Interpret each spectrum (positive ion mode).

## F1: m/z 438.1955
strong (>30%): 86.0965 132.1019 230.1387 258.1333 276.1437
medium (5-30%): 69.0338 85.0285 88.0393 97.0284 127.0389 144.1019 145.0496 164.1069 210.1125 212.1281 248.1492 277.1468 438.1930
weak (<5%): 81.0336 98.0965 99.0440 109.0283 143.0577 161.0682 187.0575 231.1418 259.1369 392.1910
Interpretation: Ion formula C18H32NO11+; adduct and structure open. Estimated probability 0.92. Elutes at 24 s.
Chance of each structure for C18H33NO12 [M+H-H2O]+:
  CC(C)CC(NCC1(O)OC(CO)C(OC2OC(CO)C(O)C(O)C2O)C1O)C(=O)O, p=10%
  CC(C)CC(NCC1(O)OCC(O)C(OC2OC(CO)C(O)C(O)C2O)C1O)C(=O)O, p=4%
  none of these, p=86%
Fragment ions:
  69.0338 C4H5O+
  81.0336 C5H5O+
  85.0285 C4H5O2+
  86.0965 C5H12N+
  88.0393 C3H6NO2+
  97.0284 C5H5O2+
  99.0440 C5H7O2+
  127.0389 C6H7O3+
  132.1019 C6H14NO2+
  144.1019 C7H14NO2+
  145.0496 C6H9O4+
  164.1069 C10H14NO+
  210.1125 C11H16NO3+
  212.1281 C11H18NO3+
  230.1387 C11H20NO4+
  248.1492 C11H22NO5+
  258.1333 C12H20NO5+
  276.1437 C12H22NO6+
  392.1910 C17H30NO9+ (CH2O2 lost)
  438.1930 C18H32NO11+ precursor

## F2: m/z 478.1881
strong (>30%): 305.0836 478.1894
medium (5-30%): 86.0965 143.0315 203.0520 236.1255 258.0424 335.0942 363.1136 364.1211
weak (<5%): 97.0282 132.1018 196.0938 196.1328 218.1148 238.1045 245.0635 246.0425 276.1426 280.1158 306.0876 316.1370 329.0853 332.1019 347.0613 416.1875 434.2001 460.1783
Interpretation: Ion C18H33NNaO12+, likely [M+Na]+ of C18H33NO12; structure open. Estimated probability 0.93. Elutes at 24 s.
Fragment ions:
  86.0965 C5H12N+
  132.1018 C6H14NO2+
  143.0315 C4H8NaO4+
  203.0520 C6H12NaO6+
  218.1148 C11H17NNaO2+
  236.1255 C11H19NNaO3+
  276.1426 C10H23NNaO6+
  280.1158 C12H19NNaO5+
  305.0836 C10H18NaO9+
  329.0853 C12H18NaO9+
  335.0942 C11H20NaO10+
  364.1211 C12H23NNaO10+
  434.2001 C17H33NNaO10+ (CO2 lost)
  478.1894 C18H33NNaO12+ precursor

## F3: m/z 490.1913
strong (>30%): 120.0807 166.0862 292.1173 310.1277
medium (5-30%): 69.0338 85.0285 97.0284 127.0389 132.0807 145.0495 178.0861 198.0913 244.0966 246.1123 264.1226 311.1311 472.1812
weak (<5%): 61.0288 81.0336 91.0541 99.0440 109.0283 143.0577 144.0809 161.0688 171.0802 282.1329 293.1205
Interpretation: Ion formula C21H32NO12+; adduct and structure open. Likely class: Carboxylic acids and derivatives. Estimated probability 1.00. Elutes at 25 s.
Fragment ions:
  69.0338 C4H5O+
  85.0285 C4H5O2+
  97.0284 C5H5O2+
  99.0440 C5H7O2+
  120.0807 C8H10N+
  127.0389 C6H7O3+
  132.0807 C9H10N+
  145.0495 C6H9O4+
  166.0862 C9H12NO2+
  178.0861 C10H12NO2+
  198.0913 C13H12NO+
  244.0966 C14H14NO3+
  246.1123 C14H16NO3+
  264.1226 C14H18NO4+
  292.1173 C15H18NO5+
  310.1277 C15H20NO6+
  472.1812 C21H30NO11+ (H2O lost)

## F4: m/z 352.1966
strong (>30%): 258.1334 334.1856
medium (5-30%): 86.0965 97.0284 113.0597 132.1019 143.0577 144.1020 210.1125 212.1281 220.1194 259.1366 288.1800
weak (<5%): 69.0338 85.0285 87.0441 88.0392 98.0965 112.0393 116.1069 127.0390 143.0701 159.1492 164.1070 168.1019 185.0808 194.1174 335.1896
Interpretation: Ion C15H30NO8+, likely [M+H]+ of C15H29NO8; structure open. Likely class: Carboxylic acids and derivatives. Estimated probability 0.90. Elutes at 26 s.
Fragment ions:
  86.0965 C5H12N+
  87.0441 C4H7O2+
  97.0284 C5H5O2+
  113.0597 C6H9O2+
  127.0390 C6H7O3+
  132.1019 C6H14NO2+
  144.1020 C7H14NO2+
  164.1070 C10H14NO+
  185.0808 C9H13O4+
  258.1334 C12H20NO5+ (C3H10O3 lost)
  288.1800 C14H26NO5+ (CH2O2 + H2O lost)
  334.1856 C15H28NO7+ (H2O lost)

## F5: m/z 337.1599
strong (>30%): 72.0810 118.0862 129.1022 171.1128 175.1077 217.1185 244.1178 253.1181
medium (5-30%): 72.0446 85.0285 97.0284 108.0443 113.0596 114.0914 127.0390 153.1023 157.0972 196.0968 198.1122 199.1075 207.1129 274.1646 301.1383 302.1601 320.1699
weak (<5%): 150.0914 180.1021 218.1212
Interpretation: Ion C13H25N2O8+, likely [M+H]+ of C13H24N2O8; structure open. Likely class: Carboxylic acids and derivatives. Estimated probability 0.97. Elutes at 27 s.
Chance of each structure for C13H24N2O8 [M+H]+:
  CC(C)C(NC(=O)CNC1OC(CO)C(O)C(O)C1O)C(=O)O (in silico), p=8%
  CC(C)C(NC(=O)CNC(C=O)C(O)C(O)C(O)CO)C(=O)O (in silico), p=3%
  CC(C)C(NC(=O)CNC1C(O)OC(CO)C(O)C1O)C(=O)O (in silico), p=3%
  none of these, p=86%
Fragment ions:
  72.0446 C3H6NO+
  72.0810 C4H10N+
  85.0285 C4H5O2+
  97.0284 C5H5O2+
  108.0443 C6H6NO+
  113.0596 C6H9O2+
  114.0914 C6H12NO+
  118.0862 C5H12NO2+
  127.0390 C6H7O3+
  129.1022 C6H13N2O+
  150.0914 C9H12NO+
  153.1023 C8H13N2O+
  157.0972 C7H13N2O2+
  171.1128 C8H15N2O2+
  175.1077 C7H15N2O3+
  180.1021 C10H14NO2+
  196.0968 C10H14NO3+
  198.1122 C10H16NO3+
  199.1075 C9H15N2O3+
  207.1129 C11H15N2O2+
  217.1185 C9H17N2O4+
  244.1178 C11H18NO5+ (C2H7NO3 lost)
  253.1181 C12H17N2O4+ (CH8O4 lost)
  301.1383 C13H21N2O6+ (2 H2O lost)

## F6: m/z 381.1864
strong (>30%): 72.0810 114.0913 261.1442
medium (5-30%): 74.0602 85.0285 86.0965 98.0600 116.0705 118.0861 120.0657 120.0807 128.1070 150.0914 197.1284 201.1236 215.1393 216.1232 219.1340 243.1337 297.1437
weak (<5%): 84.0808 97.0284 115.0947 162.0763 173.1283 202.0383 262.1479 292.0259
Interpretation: Ion C15H29N2O9+, likely [M+H]+ of C15H28N2O9; structure open. Estimated probability 0.95. Elutes at 29 s.
Fragment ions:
  72.0810 C4H10N+
  74.0602 C3H8NO+
  85.0285 C4H5O2+
  86.0965 C5H12N+
  98.0600 C5H8NO+
  114.0913 C6H12NO+
  116.0705 C5H10NO2+
  118.0861 C5H12NO2+
  120.0657 C4H10NO3+
  120.0807 C8H10N+
  128.1070 C7H14NO+
  150.0914 C9H12NO+
  162.0763 C6H12NO4+
  197.1284 C10H17N2O2+
  201.1236 C9H17N2O3+
  215.1393 C10H19N2O3+
  216.1232 C10H18NO4+
  219.1340 C9H19N2O4+
  243.1337 C11H19N2O4+
  261.1442 C11H21N2O5+
  297.1437 C14H21N2O5+ (CH8O4 lost)

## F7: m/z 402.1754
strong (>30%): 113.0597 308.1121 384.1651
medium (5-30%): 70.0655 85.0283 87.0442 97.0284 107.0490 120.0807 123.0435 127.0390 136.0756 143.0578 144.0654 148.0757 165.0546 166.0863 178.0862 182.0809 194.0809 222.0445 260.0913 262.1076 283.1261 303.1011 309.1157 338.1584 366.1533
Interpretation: Ion formula C18H28NO9+; adduct and structure open. Likely class: Carboxylic acids and derivatives. Estimated probability 0.97. Elutes at 30 s.
Fragment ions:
  70.0655 C4H8N+
  85.0283 C4H5O2+
  87.0442 C4H7O2+
  97.0284 C5H5O2+
  107.0490 C7H7O+
  113.0597 C6H9O2+
  120.0807 C8H10N+
  123.0435 C7H7O2+
  127.0390 C6H7O3+
  136.0756 C8H10NO+
  144.0654 C6H10NO3+
  148.0757 C9H10NO+
  165.0546 C9H9O3+
  166.0863 C9H12NO2+
  178.0862 C10H12NO2+
  182.0809 C9H12NO3+
  194.0809 C10H12NO3+
  308.1121 C15H18NO6+ (C3H10O3 lost)
  384.1651 C18H26NO8+ (H2O lost)

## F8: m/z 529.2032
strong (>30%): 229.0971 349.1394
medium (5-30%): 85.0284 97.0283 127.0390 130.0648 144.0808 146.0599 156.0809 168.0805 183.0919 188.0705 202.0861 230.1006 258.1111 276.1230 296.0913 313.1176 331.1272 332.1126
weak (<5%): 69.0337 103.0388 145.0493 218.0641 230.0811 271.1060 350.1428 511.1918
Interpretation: Ion C23H33N2O12+, likely [M+H]+ of C23H32N2O12; structure open. Estimated probability 0.98. Elutes at 38 s.
Fragment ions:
  69.0337 C4H5O+
  85.0284 C4H5O2+
  97.0283 C5H5O2+
  127.0390 C6H7O3+
  130.0648 C9H8N+
  144.0808 C10H10N+
  146.0599 C9H8NO+
  156.0809 C11H10N+
  168.0805 C12H10N+
  183.0919 C12H11N2+
  188.0705 C11H10NO2+
  202.0861 C12H12NO2+
  229.0971 C13H13N2O2+
  276.1230 C15H18NO4+
  332.1126 C17H18NO6+
  349.1394 C17H21N2O6+

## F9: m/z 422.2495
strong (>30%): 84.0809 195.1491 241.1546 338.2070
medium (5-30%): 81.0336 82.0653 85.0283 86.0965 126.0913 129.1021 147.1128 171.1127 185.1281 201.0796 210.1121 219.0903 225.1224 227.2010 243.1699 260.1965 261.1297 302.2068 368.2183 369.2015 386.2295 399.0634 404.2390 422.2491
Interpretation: Ion C18H36N3O8+, likely [M+H]+ of C18H35N3O8; structure open. Likely class: Carboxylic acids and derivatives. Estimated probability 0.79. Elutes at 40 s.
Fragment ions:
  81.0336 C5H5O+
  82.0653 C5H8N+
  84.0809 C5H10N+
  85.0283 C4H5O2+
  86.0965 C5H12N+
  126.0913 C7H12NO+
  129.1021 C6H13N2O+
  147.1128 C6H15N2O2+
  171.1127 C8H15N2O2+
  185.1281 C9H17N2O2+
  195.1491 C11H19N2O+
  210.1121 C11H16NO3+
  225.1224 C11H17N2O3+
  227.2010 C14H27O2+
  241.1546 C12H21N2O3+
  243.1699 C12H23N2O3+
  260.1965 C12H26N3O3+
  302.2068 C14H28N3O4+
  338.2070 C17H28N3O4+ (CH8O4 lost)
  368.2183 C18H30N3O5+ (3 H2O lost)
  369.2015 C18H29N2O6+ (2 H2O + NH3 lost)
  386.2295 C18H32N3O6+ (2 H2O lost)
  404.2390 C18H34N3O7+ (H2O lost)
  422.2491 C18H36N3O8+ precursor

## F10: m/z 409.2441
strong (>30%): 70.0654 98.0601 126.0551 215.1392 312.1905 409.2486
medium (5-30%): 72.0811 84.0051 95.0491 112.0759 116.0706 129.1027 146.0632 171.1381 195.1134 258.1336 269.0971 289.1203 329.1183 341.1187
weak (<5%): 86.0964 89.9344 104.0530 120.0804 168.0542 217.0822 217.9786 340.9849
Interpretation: Ion C20H33N4O5+, likely [M+H]+ of C20H32N4O5; structure open. Likely class: Polypeptides. Estimated probability 0.96. Elutes at 95 s.
Chance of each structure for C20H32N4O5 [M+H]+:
  CC(C)C(NC(=O)C1CCCN1C(=O)C1CCCN1C(=O)C1CCCN1)C(=O)O (in silico), p=22%
  none of these, p=78%
Fragment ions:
  70.0654 C4H8N+
  72.0811 C4H10N+
  86.0964 C5H12N+
  95.0491 C6H7O+
  98.0601 C5H8NO+
  112.0759 C6H10NO+
  116.0706 C5H10NO2+
  120.0804 C8H10N+
  126.0551 C6H8NO2+
  129.1027 C6H13N2O+
  171.1381 C10H19O2+
  195.1134 C10H15N2O2+
  215.1392 C10H19N2O3+
  217.0822 C8H13N2O5+
  258.1336 C12H20NO5+
  409.2486 C20H33N4O5+ precursor

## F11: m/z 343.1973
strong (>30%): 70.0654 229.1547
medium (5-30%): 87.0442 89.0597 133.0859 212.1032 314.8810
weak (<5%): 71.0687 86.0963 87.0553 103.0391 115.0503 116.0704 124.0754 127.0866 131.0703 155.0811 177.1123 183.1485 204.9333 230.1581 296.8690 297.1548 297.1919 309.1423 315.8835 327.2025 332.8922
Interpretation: Ion C15H27N4O5+, likely [M+H]+ of C15H26N4O5; structure open. Likely class: Polypeptides. Estimated probability 0.95. Elutes at 101 s.
Fragment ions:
  70.0654 C4H8N+
  87.0442 C4H7O2+
  87.0553 C3H7N2O+
  89.0597 C4H9O2+
  103.0391 C4H7O3+
  115.0503 C4H7N2O2+
  177.1123 C8H17O4+
  212.1032 C9H14N3O3+
  229.1547 C11H21N2O3+

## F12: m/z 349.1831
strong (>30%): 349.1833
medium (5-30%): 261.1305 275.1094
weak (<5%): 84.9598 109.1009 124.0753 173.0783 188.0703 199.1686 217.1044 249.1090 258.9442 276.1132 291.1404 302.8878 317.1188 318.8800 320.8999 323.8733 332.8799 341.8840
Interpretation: Ion C14H30NaO8+, likely [M+Na]+ of C14H30O8; structure open. Estimated probability 0.95. Elutes at 114 s.
Chance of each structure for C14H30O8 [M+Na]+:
  heptaethylene glycol, OCCOCCOCCOCCOCCOCCOCCO, p=30%
  COCCOCOCCOCCOCCOCOCCOC, p=21%
  COCC(O)COCCOCCOCCOCC(O)COC (in silico), p=3%
  none of these, p=46%
Fragment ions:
  109.1009 C8H13+
  173.0783 C6H14NaO4+
  199.1686 C12H23O2+
  217.1044 C8H18NaO5+
  261.1305 C10H22NaO6+ (C4H8O2 lost)
  275.1094 C10H20NaO7+ (C4H10O lost)
  291.1404 C11H24NaO7+ (C3H6O lost)
  349.1833 C14H30NaO8+ precursor

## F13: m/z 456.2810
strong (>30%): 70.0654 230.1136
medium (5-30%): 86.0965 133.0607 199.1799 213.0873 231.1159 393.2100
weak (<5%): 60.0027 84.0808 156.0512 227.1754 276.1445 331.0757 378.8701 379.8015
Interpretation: Ion C21H38N5O6+, likely [M+H]+ of C21H37N5O6; structure open. Likely class: Polypeptides. Estimated probability 0.98. Elutes at 119 s.
Fragment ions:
  70.0654 C4H8N+
  86.0965 C5H12N+
  133.0607 C4H9N2O3+
  199.1799 C11H23N2O+
  213.0873 C9H13N2O4+
  230.1136 C9H16N3O4+

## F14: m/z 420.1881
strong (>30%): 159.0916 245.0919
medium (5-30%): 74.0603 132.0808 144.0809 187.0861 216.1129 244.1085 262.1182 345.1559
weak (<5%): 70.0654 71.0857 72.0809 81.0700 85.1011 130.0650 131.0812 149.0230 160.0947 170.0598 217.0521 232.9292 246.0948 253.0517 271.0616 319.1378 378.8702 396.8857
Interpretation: Ion C19H26N5O6+, likely [M+H]+ of C19H25N5O6; structure open. Likely class: Polypeptides. Estimated probability 0.99. Elutes at 120 s.
Chance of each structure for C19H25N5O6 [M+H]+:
  CC(O)C(N)C(=O)NCC(=O)NC(Cc1c[nH]c2ccccc12)C(=O)NCC(=O)O (in silico), p=8%
  CC(O)C(NC(=O)CN)C(=O)NC(Cc1c[nH]c2ccccc12)C(=O)NCC(=O)O (in silico), p=3%
  none of these, p=89%
Fragment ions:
  74.0603 C3H8NO+
  131.0812 C5H11N2O2+
  132.0808 C9H10N+
  144.0809 C10H10N+
  159.0916 C10H11N2+
  170.0598 C11H8NO+
  187.0861 C11H11N2O+
  216.1129 C12H14N3O+
  244.1085 C13H14N3O2+
  245.0919 C13H13N2O3+
  262.1182 C13H16N3O3+
  345.1559 C17H21N4O4+ (C2H5NO2 lost)

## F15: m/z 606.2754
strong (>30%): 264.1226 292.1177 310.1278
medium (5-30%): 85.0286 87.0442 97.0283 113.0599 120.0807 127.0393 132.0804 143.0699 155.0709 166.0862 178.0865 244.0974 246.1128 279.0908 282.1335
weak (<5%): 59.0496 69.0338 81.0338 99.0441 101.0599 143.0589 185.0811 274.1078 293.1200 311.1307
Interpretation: Level 4: C27H44NO14+. Elutes at 132 s.
Fragment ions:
  85.0286 C4H5O2+
  87.0442 C4H7O2+
  97.0283 C5H5O2+
  113.0599 C6H9O2+
  127.0393 C6H7O3+
  143.0699 C7H11O3+
  155.0709 C8H11O3+
  166.0862 C9H12NO2+
  178.0865 C10H12NO2+
  244.0974 C14H14NO3+
  246.1128 C14H16NO3+
  264.1226 C14H18NO4+
  282.1335 C14H20NO5+
  292.1177 C15H18NO5+
  310.1278 C15H20NO6+

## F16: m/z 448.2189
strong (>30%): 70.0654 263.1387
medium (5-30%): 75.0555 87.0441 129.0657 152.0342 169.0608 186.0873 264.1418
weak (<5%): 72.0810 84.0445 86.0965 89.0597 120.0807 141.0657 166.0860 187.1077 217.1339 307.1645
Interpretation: Ion C21H30N5O6+, likely [M+H]+ of C21H29N5O6; structure open. Likely class: Polypeptides. Estimated probability 0.96. Elutes at 138 s.
Chance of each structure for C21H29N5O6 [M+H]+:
  CC(NC(=O)C(N)CC(N)=O)C(=O)N1CCCC1C(=O)NC(Cc1ccccc1)C(=O)O (in silico), p=13%
  NCC(=O)NC(CCC(N)=O)C(=O)N1CCCC1C(=O)NC(Cc1ccccc1)C(=O)O, p=10%
  none of these, p=77%
Fragment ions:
  70.0654 C4H8N+
  75.0555 C2H7N2O+
  87.0441 C4H7O2+
  129.0657 C5H9N2O2+
  152.0342 C7H6NO3+
  169.0608 C7H9N2O3+
  186.0873 C7H12N3O3+
  263.1387 C14H19N2O3+

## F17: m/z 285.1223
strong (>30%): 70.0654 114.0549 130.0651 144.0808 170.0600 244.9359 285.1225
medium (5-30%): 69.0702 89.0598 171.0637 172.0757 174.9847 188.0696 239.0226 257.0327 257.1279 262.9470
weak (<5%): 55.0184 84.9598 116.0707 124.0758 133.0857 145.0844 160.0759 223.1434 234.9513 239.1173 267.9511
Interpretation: Ion formula C16H17N2O3+; adduct and structure open. Likely class: Carboxylic acids and derivatives. Estimated probability 0.99. Elutes at 155 s.
Chance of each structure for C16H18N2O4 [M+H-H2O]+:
  O=C(O)C1CCCN1C(=O)C(O)Cc1c[nH]c2ccccc12 (in silico), p=13%
  none of these, p=87%
Fragment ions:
  55.0184 C3H3O+
  69.0702 C5H9+
  70.0654 C4H8N+
  114.0549 C5H8NO2+
  130.0651 C9H8N+
  144.0808 C10H10N+
  170.0600 C11H8NO+
  172.0757 C11H10NO+
  239.1173 C15H15N2O+ (CH2O2 lost)
  257.1279 C15H17N2O2+ (CO lost)
  285.1225 C16H17N2O3+ precursor

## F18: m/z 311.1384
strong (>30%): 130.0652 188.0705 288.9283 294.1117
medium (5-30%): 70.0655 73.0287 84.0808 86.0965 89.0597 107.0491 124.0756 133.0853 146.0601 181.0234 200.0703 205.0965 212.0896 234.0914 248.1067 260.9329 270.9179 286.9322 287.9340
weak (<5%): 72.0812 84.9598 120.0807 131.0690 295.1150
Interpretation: Ion formula C18H19N2O3+; adduct and structure open. Estimated probability 1.00. Elutes at 168 s.
Fragment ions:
  70.0655 C4H8N+
  72.0812 C4H10N+
  73.0287 C3H5O2+
  84.0808 C5H10N+
  86.0965 C5H12N+
  107.0491 C7H7O+
  124.0756 C7H10NO+
  130.0652 C9H8N+
  146.0601 C9H8NO+
  188.0705 C11H10NO2+
  200.0703 C12H10NO2+
  205.0965 C11H13N2O2+
  234.0914 C16H12NO+ (C2H7NO2 lost)
  248.1067 C17H14NO+ (CH5NO2 lost)
  294.1117 C18H16NO3+ (NH3 lost)

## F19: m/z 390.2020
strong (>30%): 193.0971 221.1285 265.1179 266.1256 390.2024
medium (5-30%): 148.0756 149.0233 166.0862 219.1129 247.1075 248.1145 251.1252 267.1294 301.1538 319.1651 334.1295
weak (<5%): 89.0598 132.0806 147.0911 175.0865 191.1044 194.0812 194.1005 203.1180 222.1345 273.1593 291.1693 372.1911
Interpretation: Best ion formula, uncertain: C20H28N3O5+. Another ion of the same compound would help confirm this. Estimated probability 0.61. Elutes at 182 s.
Fragment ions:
  148.0756 C9H10NO+
  149.0233 C8H5O3+
  166.0862 C9H12NO2+
  193.0971 C10H13N2O2+
  219.1129 C12H15N2O2+
  221.1285 C12H17N2O2+
  247.1075 C13H15N2O3+
  265.1179 C13H17N2O4+
  266.1256 C13H18N2O4+•
  273.1593 C16H21N2O2+
  301.1538 C17H21N2O3+ (C3H7NO2 lost)
  319.1651 C17H23N2O4+ (C3H5NO lost)
  390.2024 C20H28N3O5+ precursor

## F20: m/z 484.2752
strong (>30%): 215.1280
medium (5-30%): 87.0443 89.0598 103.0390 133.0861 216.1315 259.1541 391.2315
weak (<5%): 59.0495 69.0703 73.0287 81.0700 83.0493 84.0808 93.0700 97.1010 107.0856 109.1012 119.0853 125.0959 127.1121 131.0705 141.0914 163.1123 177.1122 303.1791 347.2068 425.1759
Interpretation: Ion C21H42NO11+, likely [M+NH4]+ of C21H38O11; structure open. Estimated probability 0.95. Elutes at 239 s.
Fragment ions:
  87.0443 C4H7O2+
  89.0598 C4H9O2+
  97.1010 C7H13+
  103.0390 C4H7O3+
  215.1280 C11H19O4+
  259.1541 C13H23O5+
  303.1791 C15H27O6+
  391.2315 C19H35O8+ (C2H7NO3 lost)

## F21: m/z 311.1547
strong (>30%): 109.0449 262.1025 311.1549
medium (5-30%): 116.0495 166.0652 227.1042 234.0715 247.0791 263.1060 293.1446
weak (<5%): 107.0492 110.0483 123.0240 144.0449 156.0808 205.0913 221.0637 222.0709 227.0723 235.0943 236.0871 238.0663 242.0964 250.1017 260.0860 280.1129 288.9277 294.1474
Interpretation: Formula C19H19FN2O, ion [M+H]+. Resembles N-desmethyl-citalopram (CNCCCC1(c2ccc(F)cc2)OCc2cc(C#N)ccc21) but not peak for peak; possibly an isomer. Elutes at 244 s.
Fragment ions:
  109.0449 C7H6F+
  156.0808 C11H10N+
  166.0652 C12H8N+
  222.0709 C15H9FN+ (C4H11NO lost)
  234.0715 C16H9FN+ (C3H11NO lost)
  236.0871 C16H11FN+ (C3H9NO lost)
  238.0663 C15H9FNO+ (C4H11N lost)
  250.1017 C17H13FN+ (C2H7NO lost)
  262.1025 C18H13FN+ (CH7NO lost)
  293.1446 C19H18FN2+ (H2O lost)
  311.1549 C19H20FN2O+ precursor

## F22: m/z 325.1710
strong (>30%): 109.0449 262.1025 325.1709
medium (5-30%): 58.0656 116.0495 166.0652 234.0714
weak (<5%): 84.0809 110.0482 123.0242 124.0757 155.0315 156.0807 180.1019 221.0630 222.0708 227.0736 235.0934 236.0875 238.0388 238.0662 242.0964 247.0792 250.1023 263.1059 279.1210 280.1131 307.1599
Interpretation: C20H21FN2O, seen as [M+H]+. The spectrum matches Citalopram, N(C)(C)CCCC1(c2ccc(F)cc2)OCc2cc(C#N)ccc21 (MSI level 2). Class: Benzenoids / Benzene and substituted derivatives. Elutes at 247 s.
Fragment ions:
  58.0656 C3H8N+ dimethyliminium
  84.0809 C5H10N+
  109.0449 C7H6F+ fluorobenzyl
  116.0495 C8H6N+
  123.0242 C7H4FO+
  156.0807 C11H10N+
  166.0652 C12H8N+
  236.0875 C16H11FN+ (C4H11NO lost)
  238.0662 C15H9FNO+ from *C1(c2ccc(F)cc2)OCc2cc(C#N)ccc21
  250.1023 C17H13FN+ (C3H9NO lost)
  262.1025 C18H13FN+ (C2H9NO lost)
  280.1131 C18H15FNO+ (C2H7N lost)
  307.1599 C20H20FN2+ (H2O lost)
  325.1709 C20H22FN2O+ precursor

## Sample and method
Source: Homo sapiens
Acquired on: Q Exactive
Study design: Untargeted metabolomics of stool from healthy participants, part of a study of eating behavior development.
Extract: ethanol-water (9:1)
Clinical group: healthy
Material: stool
Method: C18 RP-UHPLC, Q Exactive, positive mode
Dataset: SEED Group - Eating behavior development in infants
